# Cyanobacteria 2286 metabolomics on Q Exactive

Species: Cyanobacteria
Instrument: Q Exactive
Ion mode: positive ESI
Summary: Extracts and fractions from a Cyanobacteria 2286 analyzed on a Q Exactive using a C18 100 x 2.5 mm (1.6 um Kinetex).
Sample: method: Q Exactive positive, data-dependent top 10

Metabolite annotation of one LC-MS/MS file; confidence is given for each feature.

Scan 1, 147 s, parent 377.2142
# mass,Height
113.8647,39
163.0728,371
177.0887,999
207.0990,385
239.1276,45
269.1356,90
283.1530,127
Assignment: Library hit: COCN(CO)c1nc(N(COC)COC)nc(N(COC)COC)n1; C14H28N6O6; [M+H]+.
Assigned peaks: 283.1530 C11H19N6O3+ (loss of C3H10O3); 177.0887 C7H9N6+; 163.0728 C6H7N6+

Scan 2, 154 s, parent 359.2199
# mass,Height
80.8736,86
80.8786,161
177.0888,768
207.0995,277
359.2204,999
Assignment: The ion is C20H32NaO4+. (p = 0.94).
Assigned peaks: 359.2204 C20H32NaO4+ precursor; 207.0995 C10H16NaO3+; 177.0888 C9H14NaO2+

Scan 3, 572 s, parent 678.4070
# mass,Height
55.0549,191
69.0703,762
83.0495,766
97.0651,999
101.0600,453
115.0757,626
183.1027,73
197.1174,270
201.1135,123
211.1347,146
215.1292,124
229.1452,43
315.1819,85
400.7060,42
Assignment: Ion C33H60NO13+, likely [M+NH4]+ of C33H56O13; structure open. (p = 0.94).
Assigned peaks: 315.1819 C16H27O6+; 229.1452 C12H21O4+; 215.1292 C11H19O4+; 201.1135 C10H17O4+; 197.1174 C11H17O3+; 183.1027 C10H15O3+; 115.0757 C6H11O2+; 101.0600 C5H9O2+; 97.0651 C6H9O+; 83.0495 C5H7O+; 69.0703 C5H9+; 55.0549 C4H7+

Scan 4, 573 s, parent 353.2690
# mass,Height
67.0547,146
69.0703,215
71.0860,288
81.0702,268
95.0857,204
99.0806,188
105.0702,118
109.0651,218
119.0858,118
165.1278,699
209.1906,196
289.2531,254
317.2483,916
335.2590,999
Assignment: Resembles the [M+H-H2O]+ spectrum of FA 18:2;O3 (m/z 311.2217); the precursor differs by +C3H6. 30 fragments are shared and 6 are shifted. Ion formula C21H37O4+. The link is tentative.
Assigned peaks: 335.2590 C21H35O3+ (loss of H2O); 317.2483 C21H33O2+ (loss of 2 H2O); 165.1278 C11H17O+; 119.0858 C9H11+; 109.0651 C7H9O+; 105.0702 C8H9+; 95.0857 C7H11+; 81.0702 C6H9+; 69.0703 C5H9+; 67.0547 C5H7+

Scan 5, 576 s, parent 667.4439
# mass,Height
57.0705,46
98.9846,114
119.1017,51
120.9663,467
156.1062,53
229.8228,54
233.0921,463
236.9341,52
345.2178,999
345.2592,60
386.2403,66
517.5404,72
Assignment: The ion is C32H70NaO8P2+. (p = 0.99).
Assigned peaks: 233.0921 C8H19NaO4P+; 57.0705 C4H9+

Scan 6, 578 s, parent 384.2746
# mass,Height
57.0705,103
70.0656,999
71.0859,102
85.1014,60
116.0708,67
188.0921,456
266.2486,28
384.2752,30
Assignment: Best ion formula, uncertain: C21H38NO5+. (p = 0.84).
Assigned peaks: 384.2752 C21H38NO5+ precursor; 188.0921 C8H14NO4+; 116.0708 C5H10NO2+; 85.1014 C6H13+; 71.0859 C5H11+; 70.0656 C4H8N+; 57.0705 C4H9+
